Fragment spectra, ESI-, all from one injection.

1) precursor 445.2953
59.0138	36	C2H3O2-
311.2226	5	C18H31O4-
353.2841	2
415.2853	2	C26H39O4- (loss of CH2O)
427.2843	2
445.2956	100	precursor
-> Best ion formula, uncertain: C27H41O5-. (p = 0.69). CE 27.5.

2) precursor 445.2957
59.0138	2	C2H3O2-
353.2852	2	C25H37O- (loss of C2H4O4)
397.2742	1
415.2852	1	C26H39O4- (loss of CH2O)
427.2853	3	C27H39O4- (loss of H2O)
445.2956	100	precursor
-> Composition C27H41O5-; not identified further. (p = 0.99). CE 27.5.

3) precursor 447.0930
227.0348	65	C13H7O4-
228.0388	3
255.0297	76
256.0361	9
284.0324	62	C15H8O6-•
285.0396	25
447.0928	100	precursor
-> C21H20O11, seen as [M-H]-. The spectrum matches Kaempferol-3-O-glucoside, O=c1c(OC2OC(CO)C(O)C(O)C2O)c(-c2ccc(O)cc2)oc2cc(O)cc(O)c12 (MSI level 2). Regioisomers cannot be ruled out by MS2. Class: Phenylpropanoids and polyketides > Flavonoids. CE 27.5.

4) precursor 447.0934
191.0562	20
227.0350	60	C13H7O4-
255.0298	78
256.0361	9
284.0327	70	C15H8O6-•
285.0398	20
447.0927	100	precursor
-> Neutral formula C21H20O11 ([M-H]-); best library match Kaempferol-3-O-glucoside, SMILES O=c1c(OC2OC(CO)C(O)C(O)C2O)c(-c2ccc(O)cc2)oc2cc(O)cc(O)c12. No standard was run, so an isomer is possible. CE 27.5.

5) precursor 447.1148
59.0138	14	C2H3O2-
65.0396	6	C5H5-
71.0138	14	C3H3O2-
89.0244	12	C3H5O3-
101.0244	6	C4H5O3-
109.0296	70	C6H5O2-
125.0247	5	C6H5O3-
135.0088	9
153.0194	100	C7H5O4-
191.0557	5	C7H11O6-
447.1138	49	precursor
-> Likely formula C18H24O13 ([M-H]-, ion C18H23O13-). (p = 0.99). CE 27.5.

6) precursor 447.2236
59.0138	100	C2H3O2-
61.9883	4
71.0139	4	C3H3O2-
101.0245	7	C4H5O3-
161.0455	4	C6H9O5-
207.1391	5	C13H19O2-
-> Composition C21H35O10-; not identified further. Likely class: Prenol lipids. (p = 1.00). CE 27.5.

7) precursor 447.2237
59.0138	100	C2H3O2-
71.0138	10	C3H3O2-
89.0245	15	C3H5O3-
101.0244	5	C4H5O3-
119.0350	6	C4H7O4-
179.0561	12	C6H11O6-
-> Composition C21H35O10-; not identified further. Likely class: Prenol lipids. (p = 1.00). CE 27.5.

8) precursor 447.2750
59.0138	2	C2H3O2-
73.0294	13	C3H5O2-
111.0088	2	C5H3O3-
243.0665	4	C14H11O4-
329.2120	37	C21H29O3-
330.2158	3
341.2476	2
355.2277	7	C23H31O3- (loss of C3H8O3)
385.2751	5	C25H37O3- (loss of CH2O3)
403.2479	5
429.2663	1	C26H37O5- (loss of H2O)
447.2751	100	precursor
-> Composition C26H39O6-; not identified further. (p = 0.98). CE 27.5.

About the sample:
Study organism: Gardenia jasminoides
Instrument: Q Exactive
Title: Reference metabolome of Gardenia jasminoides, several tissues, redundant spectra removed
